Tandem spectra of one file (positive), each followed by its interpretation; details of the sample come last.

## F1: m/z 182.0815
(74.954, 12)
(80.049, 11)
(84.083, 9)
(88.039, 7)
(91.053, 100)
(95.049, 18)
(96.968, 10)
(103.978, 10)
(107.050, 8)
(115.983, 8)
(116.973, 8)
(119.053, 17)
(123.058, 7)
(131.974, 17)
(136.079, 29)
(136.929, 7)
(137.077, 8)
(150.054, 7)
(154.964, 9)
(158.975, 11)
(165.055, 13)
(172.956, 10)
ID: Ion C9H12NO3+, likely [M+H]+ of C9H11NO3; structure open. Likely class: Carboxylic acids and derivatives. (p = 0.90). Retention time: 30 s.
Annotated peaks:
  165.055: C9H9O3+ (NH3 lost)
  150.054: C8H8NO2+ (CH4O lost)
  107.050: C7H7O+ (C2H5NO2 lost)
  95.049: C6H7O+ (C3H5NO2 lost)
  91.053: C7H7+ (C2H5NO3 lost)
  88.039: C3H6NO2+ (C6H6O lost)
  80.049: C5H6N+
Structure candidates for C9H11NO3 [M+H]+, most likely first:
  Tyrosine, NC(Cc1ccc(O)cc1)C(=O)O (0.11)
  3-Hydroxyphenylalanine, NC(Cc1cccc(O)c1)C(=O)O (0.08)
  other (0.81)

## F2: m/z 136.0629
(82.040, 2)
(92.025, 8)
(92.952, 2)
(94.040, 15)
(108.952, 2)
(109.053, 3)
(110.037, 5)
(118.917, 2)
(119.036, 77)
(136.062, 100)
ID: [M+H]+ of Adenine (C5H5N5); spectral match. Nc1ncnc2[nH]cnc12 No standard was run, so an isomer is possible. Retention time: 42 s.
Annotated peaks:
  136.062: C5H6N5+ (precursor)
  119.036: C5H3N4+ (NH3 lost)
  94.040: C4H4N3+ (CH2N2 lost)
  92.025: C4H2N3+ (CH4N2 lost)
  82.040: C3H4N3+ (C2H2N2 lost)

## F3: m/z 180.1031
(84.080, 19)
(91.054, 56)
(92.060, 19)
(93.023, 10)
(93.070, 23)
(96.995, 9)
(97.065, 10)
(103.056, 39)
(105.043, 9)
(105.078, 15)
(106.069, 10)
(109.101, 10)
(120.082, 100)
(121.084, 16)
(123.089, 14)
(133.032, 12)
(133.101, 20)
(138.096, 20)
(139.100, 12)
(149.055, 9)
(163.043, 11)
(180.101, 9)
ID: Ion C10H14NO2+, likely [M+H]+ of C10H13NO2; structure open. (p = 0.92). Retention time: 136 s.
Annotated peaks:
  180.101: C10H14NO2+ (precursor)
  120.082: C8H10N+ (C2H4O2 lost)
  109.101: C8H13+ (C2HNO2 lost)
  103.056: C8H7+ (C2H7NO2 lost)
  97.065: C6H9O+ (C4H5NO lost)
  93.070: C7H9+ (C3H5NO2 lost)
  91.054: C7H7+ (C3H7NO2 lost)
  84.080: C5H10N+ (C5H4O2 lost)

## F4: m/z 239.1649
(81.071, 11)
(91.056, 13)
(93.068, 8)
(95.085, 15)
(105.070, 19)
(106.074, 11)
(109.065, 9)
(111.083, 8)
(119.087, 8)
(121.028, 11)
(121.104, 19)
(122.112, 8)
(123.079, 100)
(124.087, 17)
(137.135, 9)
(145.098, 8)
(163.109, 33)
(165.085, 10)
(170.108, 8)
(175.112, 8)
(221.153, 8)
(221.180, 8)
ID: Ion formula C14H23O3+; adduct and structure open. (p = 0.98). Retention time: 151 s.
Annotated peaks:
  221.153: C14H21O2+ (H2O lost)
  175.112: C12H15O+ (C2H8O2 lost)
  123.079: C8H11O+
  121.028: C7H5O2+
  119.087: C9H11+
  109.065: C7H9O+
  105.070: C8H9+
  95.085: C7H11+
  93.068: C7H9+
  81.071: C6H9+

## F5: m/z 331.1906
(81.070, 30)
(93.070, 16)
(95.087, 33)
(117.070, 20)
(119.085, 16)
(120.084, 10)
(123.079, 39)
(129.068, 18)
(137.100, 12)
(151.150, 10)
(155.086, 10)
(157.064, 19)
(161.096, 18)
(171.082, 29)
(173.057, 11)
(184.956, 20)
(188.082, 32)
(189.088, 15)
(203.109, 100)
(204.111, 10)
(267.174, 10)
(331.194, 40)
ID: Ion formula C20H27O4+; adduct and structure open. (p = 0.98). Retention time: 153 s.
Annotated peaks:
  267.174: C19H23O+ (CH2O2 + H2O lost)
  203.109: C13H15O2+
  171.082: C12H11O+
  161.096: C11H13O+
  157.064: C11H9O+
  155.086: C12H11+
  151.150: C11H19+
  129.068: C10H9+
  123.079: C8H11O+
  119.085: C9H11+
  117.070: C9H9+
  95.087: C7H11+
  93.070: C7H9+
  81.070: C6H9+

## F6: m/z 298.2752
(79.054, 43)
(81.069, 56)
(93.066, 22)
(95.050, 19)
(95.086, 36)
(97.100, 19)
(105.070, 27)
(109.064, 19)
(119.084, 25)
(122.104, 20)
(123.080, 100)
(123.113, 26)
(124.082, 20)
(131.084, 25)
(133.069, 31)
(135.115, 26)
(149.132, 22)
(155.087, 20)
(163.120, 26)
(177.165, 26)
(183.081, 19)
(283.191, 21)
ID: Ion formula C18H36NO2+; adduct and structure open. (p = 0.93). Retention time: 162 s.
Annotated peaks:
  149.132: C11H17+
  131.084: C10H11+
  123.080: C8H11O+
  119.084: C9H11+
  109.064: C7H9O+
  105.070: C8H9+
  97.100: C7H13+
  95.086: C7H11+
  95.050: C6H7O+
  81.069: C6H9+
  79.054: C6H7+

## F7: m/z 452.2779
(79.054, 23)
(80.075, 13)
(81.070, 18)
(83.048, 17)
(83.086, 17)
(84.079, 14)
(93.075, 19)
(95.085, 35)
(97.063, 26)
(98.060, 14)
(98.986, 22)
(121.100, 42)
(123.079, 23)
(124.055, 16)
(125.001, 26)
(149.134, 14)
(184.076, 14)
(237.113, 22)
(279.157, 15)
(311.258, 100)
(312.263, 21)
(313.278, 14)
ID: Ion formula C21H43NO7P+; adduct and structure open. Likely class: Glycerophospholipids. (p = 0.99). Retention time: 165 s.
Annotated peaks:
  311.258: C19H35O3+
  237.113: C13H17O4+
  149.134: C11H17+
  123.079: C8H11O+
  121.100: C9H13+
  98.986: H4O4P+
  98.060: C5H8NO+
  97.063: C6H9O+
  95.085: C7H11+
  83.086: C6H11+
  83.048: C5H7O+
  81.070: C6H9+
  79.054: C6H7+

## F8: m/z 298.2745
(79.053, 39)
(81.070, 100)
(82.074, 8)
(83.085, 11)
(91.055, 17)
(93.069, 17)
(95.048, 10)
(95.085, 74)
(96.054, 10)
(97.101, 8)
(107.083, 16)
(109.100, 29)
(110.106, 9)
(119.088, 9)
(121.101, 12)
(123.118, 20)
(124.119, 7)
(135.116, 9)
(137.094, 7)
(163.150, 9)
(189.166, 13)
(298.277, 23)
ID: Ion formula C18H36NO2+; adduct and structure open. (p = 1.00). Retention time: 186 s.
Annotated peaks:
  298.277: C18H36NO2+ (precursor)
  163.150: C12H19+
  137.094: C9H13O+
  135.116: C10H15+
  123.118: C9H15+
  121.101: C9H13+
  109.100: C8H13+
  97.101: C7H13+
  95.085: C7H11+
  95.048: C6H7O+
  93.069: C7H9+
  91.055: C7H7+
  83.085: C6H11+
  81.070: C6H9+
  79.053: C6H7+

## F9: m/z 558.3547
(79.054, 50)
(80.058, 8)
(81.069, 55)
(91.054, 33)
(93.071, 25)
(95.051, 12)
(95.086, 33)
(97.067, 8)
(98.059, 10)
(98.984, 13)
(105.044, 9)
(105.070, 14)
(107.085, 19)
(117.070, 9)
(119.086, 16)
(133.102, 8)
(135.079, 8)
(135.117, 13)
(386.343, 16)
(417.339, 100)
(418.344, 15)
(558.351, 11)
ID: lysophosphatidylethanolamine; LPE 24:4; C29H52NO7P; [M+H]+. The chain is known only by its carbons and double bonds. Retention time: 192 s.
Annotated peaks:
  558.351: C29H53NO7P+ (precursor)
  417.339: C27H45O3+
  386.343: C26H44NO+
  135.117: C10H15+
  135.079: C9H11O+
  133.102: C10H13+
  119.086: C9H11+
  117.070: C9H9+
  107.085: C8H11+
  105.070: C8H9+
  98.984: H4O4P+
  98.059: C5H8NO+
  95.086: C7H11+
  95.051: C6H7O+
  93.071: C7H9+
  91.054: C7H7+
  81.069: C6H9+
  79.054: C6H7+

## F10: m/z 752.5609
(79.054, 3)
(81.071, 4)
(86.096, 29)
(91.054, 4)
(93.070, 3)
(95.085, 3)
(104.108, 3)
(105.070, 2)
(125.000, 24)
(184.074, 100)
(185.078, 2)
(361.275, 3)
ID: Ion formula C43H79NO7P+; adduct and structure open. Likely class: Glycerophospholipids. (p = 0.99). Retention time: 335 s.
Annotated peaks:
  86.096: C5H12N+
  81.071: C6H9+

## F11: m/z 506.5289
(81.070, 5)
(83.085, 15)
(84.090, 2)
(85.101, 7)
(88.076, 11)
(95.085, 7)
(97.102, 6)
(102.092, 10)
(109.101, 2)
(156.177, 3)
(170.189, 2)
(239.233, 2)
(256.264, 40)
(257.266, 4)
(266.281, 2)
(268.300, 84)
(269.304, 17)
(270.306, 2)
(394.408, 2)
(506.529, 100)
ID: Ion formula C34H68NO+; adduct and structure open. (p = 1.00). Retention time: 422 s.
Annotated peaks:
  506.529: C34H68NO+ (precursor)
  268.300: C18H38N+
  256.264: C16H34NO+
  102.092: C5H12NO+
  97.102: C7H13+
  95.085: C7H11+
  88.076: C4H10NO+
  85.101: C6H13+
  83.085: C6H11+
  81.070: C6H9+

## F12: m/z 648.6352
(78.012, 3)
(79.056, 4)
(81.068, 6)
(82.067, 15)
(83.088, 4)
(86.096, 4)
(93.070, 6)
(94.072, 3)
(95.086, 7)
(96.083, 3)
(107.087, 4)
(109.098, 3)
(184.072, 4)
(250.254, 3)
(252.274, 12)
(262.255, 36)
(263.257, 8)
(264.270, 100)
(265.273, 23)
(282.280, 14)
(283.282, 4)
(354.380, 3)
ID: Ion C42H82NO3+, likely [M+H]+ of C42H81NO3; structure open. Likely class: Sphingolipids. (p = 0.97). Retention time: 438 s.
Annotated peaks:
  282.280: C18H36NO+
  264.270: C18H34N+
  262.255: C18H32N+
  107.087: C8H11+
  95.086: C7H11+
  93.070: C7H9+
  81.068: C6H9+
  79.056: C6H7+

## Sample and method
Species: Mus musculus
Acquired on: maXis
Material: heart tissue
Health: uninfected control
Dataset: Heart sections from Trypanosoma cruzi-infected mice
